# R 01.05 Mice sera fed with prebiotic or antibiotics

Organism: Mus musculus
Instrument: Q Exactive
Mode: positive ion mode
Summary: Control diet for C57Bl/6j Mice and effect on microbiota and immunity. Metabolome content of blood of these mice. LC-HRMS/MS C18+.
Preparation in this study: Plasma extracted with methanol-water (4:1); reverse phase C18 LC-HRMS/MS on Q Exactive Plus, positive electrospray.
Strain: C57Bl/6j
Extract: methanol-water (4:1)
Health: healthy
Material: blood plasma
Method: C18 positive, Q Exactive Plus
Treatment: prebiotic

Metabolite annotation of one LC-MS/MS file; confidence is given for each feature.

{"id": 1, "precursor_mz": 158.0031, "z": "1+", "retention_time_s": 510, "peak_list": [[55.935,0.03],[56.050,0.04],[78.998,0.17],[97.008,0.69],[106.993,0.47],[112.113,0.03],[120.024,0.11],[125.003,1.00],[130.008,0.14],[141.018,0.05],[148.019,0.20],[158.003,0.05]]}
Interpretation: No annotation.

{"id": 2, "precursor_mz": 806.5693, "z": "1+", "retention_time_s": 511, "peak_list": [[60.082,0.20,"C3H10N+"],[71.074,0.09],[86.097,0.71,"C5H12N+"],[98.985,0.04,"H4O4P+"],[104.108,0.03],[125.000,0.33,"C2H6O4P+"],[184.074,1.00,"C5H15NO4P+"],[806.564,0.13]]}
Interpretation: phosphatidylcholine; PC 38:6; C46H80NO8P; [M+H]+.

{"id": 3, "precursor_mz": 118.0867, "z": "1+", "retention_time_s": 511, "peak_list": [[55.055,0.19,"C4H7+"],[72.082,1.00,"C4H10N+"],[118.087,0.14,"C5H12NO2+ precursor"]]}
Interpretation: Ion formula C5H12NO2+; adduct and structure open.
